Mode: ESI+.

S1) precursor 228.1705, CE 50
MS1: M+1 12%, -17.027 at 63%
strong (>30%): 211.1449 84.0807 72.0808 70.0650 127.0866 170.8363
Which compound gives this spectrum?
Ion formula C11H22N3O2+; adduct and structure open. Confidence 0.97. It comes off at 923 s.
Annotated peaks: m/z 70.0650 C4H8N+; m/z 72.0808 C4H10N+; m/z 84.0807 C5H10N+; m/z 127.0866 C6H11N2O+; m/z 211.1449 C11H19N2O2+

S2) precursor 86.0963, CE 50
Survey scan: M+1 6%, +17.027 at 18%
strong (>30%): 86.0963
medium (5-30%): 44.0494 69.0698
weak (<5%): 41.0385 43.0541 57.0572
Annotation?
Ion formula C5H12N+; adduct and structure open. Confidence 1.00. It comes off at 923 s.
Annotated peaks: m/z 41.0385 C3H5+; m/z 43.0541 C3H7+; m/z 44.0494 C2H6N+; m/z 69.0698 C5H9+; m/z 86.0963 C5H12N+ precursor

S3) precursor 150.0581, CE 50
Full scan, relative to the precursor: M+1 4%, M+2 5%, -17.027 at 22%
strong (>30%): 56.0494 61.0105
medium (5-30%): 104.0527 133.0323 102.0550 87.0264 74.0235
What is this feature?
C5H11NO2S, seen as [M+H]+. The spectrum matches Methionine, CSCCC(N)C(=O)O (MSI level 2). It comes off at 923 s.
Annotated peaks: m/z 56.0494 C3H6N+; m/z 61.0105 C2H5S+; m/z 74.0235 C2H4NO2+; m/z 87.0264 C4H7S+; m/z 102.0550 C4H8NO2+; m/z 104.0527 C4H10NS+; m/z 133.0323 C5H9O2S+

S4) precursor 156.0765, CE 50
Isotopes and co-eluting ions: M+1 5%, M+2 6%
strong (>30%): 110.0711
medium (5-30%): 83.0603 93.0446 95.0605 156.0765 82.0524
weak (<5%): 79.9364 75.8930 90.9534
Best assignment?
C6H9N3O2, seen as [M+H]+. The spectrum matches histidine, NC(Cc1cnc[nH]1)C(=O)O (MSI level 2). It comes off at 923 s.
Annotated peaks: m/z 83.0603 C4H7N2+; m/z 93.0446 C5H5N2+; m/z 95.0605 C5H7N2+; m/z 110.0711 C5H8N3+ histidine immonium; m/z 156.0765 C6H10N3O2+ precursor

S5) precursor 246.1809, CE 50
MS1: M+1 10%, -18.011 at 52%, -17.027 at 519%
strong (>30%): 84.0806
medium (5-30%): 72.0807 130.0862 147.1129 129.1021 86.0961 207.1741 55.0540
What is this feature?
Likely formula C11H23N3O3 ([M+H]+, ion C11H24N3O3+). Confidence 0.99. It comes off at 923 s.
Annotated peaks: m/z 55.0540 C4H7+; m/z 72.0807 C4H10N+; m/z 84.0806 C5H10N+; m/z 86.0961 C5H12N+; m/z 129.1021 C6H13N2O+; m/z 130.0862 C6H12NO2+; m/z 147.1129 C6H15N2O2+
Possible structures for C11H23N3O3 [M+H]+ (probability): Valyllysine, CC(C)C(N)C(=O)NC(CCCCN)C(=O)O, p=0.30; other, p=0.70

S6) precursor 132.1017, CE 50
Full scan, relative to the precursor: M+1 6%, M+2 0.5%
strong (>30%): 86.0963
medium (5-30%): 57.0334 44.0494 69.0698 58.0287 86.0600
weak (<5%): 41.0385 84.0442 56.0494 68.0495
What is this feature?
[M+H]+ of C6H13NO2. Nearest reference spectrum Leucine, CC(C)CC(N)C(=O)O; the fit is partial, so an isomer is as likely. The spectrum does not separate it from Norleucine (CCCCC(N)C(=O)O). (Organic acids and derivatives / Carboxylic acids and derivatives). It comes off at 924 s.
Annotated peaks: m/z 41.0385 C3H5+; m/z 44.0494 C2H6N+; m/z 69.0698 C5H9+; m/z 86.0963 C5H12N+

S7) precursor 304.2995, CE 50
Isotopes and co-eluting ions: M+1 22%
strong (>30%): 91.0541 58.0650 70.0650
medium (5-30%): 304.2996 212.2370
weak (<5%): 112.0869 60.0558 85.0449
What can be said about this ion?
Ion formula C21H38N+; adduct and structure open. Class: Benzene and substituted derivatives. Confidence 1.00. It comes off at 924 s.
Annotated peaks: m/z 58.0650 C3H8N+; m/z 70.0650 C4H8N+; m/z 91.0541 C7H7+; m/z 212.2370 C14H30N+; m/z 304.2996 C21H38N+ precursor

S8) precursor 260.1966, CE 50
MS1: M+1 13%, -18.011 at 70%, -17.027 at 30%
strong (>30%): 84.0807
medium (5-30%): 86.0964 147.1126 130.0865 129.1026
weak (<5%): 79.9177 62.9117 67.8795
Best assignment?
[M+H]+, C12H25N3O3, CC(C)CC(NC(=O)C(N)CCCCN)C(=O)O, H-Lys-Leu-OH [level 2] The isomer Lysyl-Isoleucine (CCC(C)C(NC(=O)C(N)CCCCN)C(=O)O) fits about as well. It comes off at 924 s.
Annotated peaks: m/z 84.0807 C5H10N+; m/z 86.0964 C5H12N+; m/z 129.1026 C6H13N2O+; m/z 130.0865 C6H12NO2+; m/z 147.1126 C6H15N2O2+

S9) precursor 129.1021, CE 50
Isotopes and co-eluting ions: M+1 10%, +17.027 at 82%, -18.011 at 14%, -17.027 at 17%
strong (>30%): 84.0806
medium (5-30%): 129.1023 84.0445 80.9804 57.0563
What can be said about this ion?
Ion formula C6H13N2O+; adduct and structure open. Class: Carboxylic acids and derivatives. May be an in-source fragment. Confidence 1.00. It comes off at 924 s.
Annotated peaks: m/z 84.0445 C4H6NO+; m/z 84.0806 C5H10N+; m/z 129.1023 C6H13N2O+ precursor

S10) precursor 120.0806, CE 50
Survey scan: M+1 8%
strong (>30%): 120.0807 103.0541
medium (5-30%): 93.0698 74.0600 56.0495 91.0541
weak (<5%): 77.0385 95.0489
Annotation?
Ion formula C8H10N+; adduct and structure open. May be an in-source fragment. Confidence 1.00. It comes off at 925 s.
Annotated peaks: m/z 56.0495 C3H6N+; m/z 77.0385 C6H5+; m/z 91.0541 C7H7+; m/z 93.0698 C7H9+; m/z 103.0541 C8H7+; m/z 120.0807 C8H10N+ precursor

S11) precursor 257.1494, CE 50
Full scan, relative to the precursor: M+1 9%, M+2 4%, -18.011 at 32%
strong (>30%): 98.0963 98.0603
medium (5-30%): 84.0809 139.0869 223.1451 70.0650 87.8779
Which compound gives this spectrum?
Ion formula probably C12H21N2O4+. Confidence 0.71. It comes off at 925 s.
Annotated peaks: m/z 70.0650 C4H8N+; m/z 84.0809 C5H10N+; m/z 98.0603 C5H8NO+; m/z 98.0963 C6H12N+; m/z 139.0869 C7H11N2O+

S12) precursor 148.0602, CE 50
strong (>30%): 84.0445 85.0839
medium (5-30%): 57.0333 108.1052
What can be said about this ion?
Ion formula C5H10NO4+; adduct and structure open. May be an in-source fragment. Confidence 1.00. It comes off at 925 s.
Annotated peaks: m/z 57.0333 C3H5O+; m/z 84.0445 C4H6NO+

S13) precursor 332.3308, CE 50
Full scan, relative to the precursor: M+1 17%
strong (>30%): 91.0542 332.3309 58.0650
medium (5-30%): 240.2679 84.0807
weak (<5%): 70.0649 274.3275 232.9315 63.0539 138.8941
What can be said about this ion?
Ion formula C23H42N+; adduct and structure open. Confidence 1.00. It comes off at 926 s.
Annotated peaks: m/z 58.0650 C3H8N+; m/z 70.0649 C4H8N+; m/z 84.0807 C5H10N+; m/z 91.0542 C7H7+; m/z 240.2679 C16H34N+; m/z 332.3309 C23H42N+ precursor

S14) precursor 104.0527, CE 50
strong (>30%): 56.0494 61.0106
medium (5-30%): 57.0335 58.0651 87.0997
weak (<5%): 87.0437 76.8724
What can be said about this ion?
Ion formula C4H10NS+; adduct and structure open. May be an in-source fragment. Confidence 1.00. It comes off at 926 s.
Annotated peaks: m/z 56.0494 C3H6N+; m/z 58.0651 C3H8N+; m/z 61.0106 C2H5S+

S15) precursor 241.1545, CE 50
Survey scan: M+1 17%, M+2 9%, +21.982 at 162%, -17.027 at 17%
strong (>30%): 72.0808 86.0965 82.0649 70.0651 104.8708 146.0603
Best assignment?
Ion formula C12H21N2O3+; adduct and structure open. Confidence 1.00. It comes off at 926 s.
Annotated peaks: m/z 70.0651 C4H8N+; m/z 72.0808 C4H10N+; m/z 82.0649 C5H8N+; m/z 86.0965 C5H12N+; m/z 146.0603 C9H8NO+

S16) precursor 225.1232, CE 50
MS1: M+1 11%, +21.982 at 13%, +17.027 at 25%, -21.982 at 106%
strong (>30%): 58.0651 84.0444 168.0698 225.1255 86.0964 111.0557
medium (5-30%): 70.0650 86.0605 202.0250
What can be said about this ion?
Ion formula C11H17N2O3+; adduct and structure open. Confidence 0.99. It comes off at 926 s.
Annotated peaks: m/z 58.0651 C3H8N+; m/z 70.0650 C4H8N+; m/z 84.0444 C4H6NO+; m/z 86.0605 C4H8NO+; m/z 86.0964 C5H12N+; m/z 111.0557 C5H7N2O+; m/z 225.1255 C11H17N2O3+ precursor

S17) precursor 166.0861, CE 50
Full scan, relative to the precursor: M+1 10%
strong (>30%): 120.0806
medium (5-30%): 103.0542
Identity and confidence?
Neutral formula C9H11NO2 ([M+H]+); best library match Phenylalanine, SMILES NC(Cc1ccccc1)C(=O)O. It comes off at 927 s.
Annotated peaks: m/z 103.0542 C8H7+; m/z 120.0806 C8H10N+

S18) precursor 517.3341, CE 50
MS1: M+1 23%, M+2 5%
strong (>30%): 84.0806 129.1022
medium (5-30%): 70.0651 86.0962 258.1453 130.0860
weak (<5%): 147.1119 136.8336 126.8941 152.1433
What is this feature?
Likely formula C23H44N6O7 ([M+H]+, ion C23H45N6O7+). Class: Polypeptides. Confidence 0.98. It comes off at 927 s.
Annotated peaks: m/z 70.0651 C4H8N+; m/z 84.0806 C5H10N+; m/z 86.0962 C5H12N+; m/z 129.1022 C6H13N2O+; m/z 130.0860 C6H12NO2+; m/z 147.1119 C6H15N2O2+; m/z 258.1453 C11H20N3O4+

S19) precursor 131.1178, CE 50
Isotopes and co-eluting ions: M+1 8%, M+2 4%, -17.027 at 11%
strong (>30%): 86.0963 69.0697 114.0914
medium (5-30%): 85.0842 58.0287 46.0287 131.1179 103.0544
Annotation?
Likely formula C6H14N2O ([M+H]+, ion C6H15N2O+). Class: Carboxylic acids and derivatives. Confidence 0.97. It comes off at 927 s.
Annotated peaks: m/z 46.0287 CH4NO+; m/z 58.0287 C2H4NO+; m/z 69.0697 C5H9+; m/z 86.0963 C5H12N+; m/z 114.0914 C6H12NO+; m/z 131.1179 C6H15N2O+ precursor
Possible structures for C6H14N2O [M+H]+ (probability): N-(5-aminopentyl)formamide, NCCCCCNC=O, p=0.45; other, p=0.55

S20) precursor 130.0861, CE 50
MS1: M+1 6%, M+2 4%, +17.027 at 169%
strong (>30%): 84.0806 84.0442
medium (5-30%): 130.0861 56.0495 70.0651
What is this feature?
Ion formula C6H12NO2+; adduct and structure open. Class: Carboxylic acids and derivatives. May be an in-source fragment. Confidence 1.00. It comes off at 927 s.
Annotated peaks: m/z 56.0495 C3H6N+; m/z 70.0651 C4H8N+; m/z 84.0442 C4H6NO+; m/z 84.0806 C5H10N+; m/z 130.0861 C6H12NO2+ precursor

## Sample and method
Organism or sample type: Escherichia coli
Instrument: Thermo Orbitrap Exploris 240
Time: 4 h
Strain: clinical isolate
Dose: 4x MIC
Material: culture supernatant
Dataset: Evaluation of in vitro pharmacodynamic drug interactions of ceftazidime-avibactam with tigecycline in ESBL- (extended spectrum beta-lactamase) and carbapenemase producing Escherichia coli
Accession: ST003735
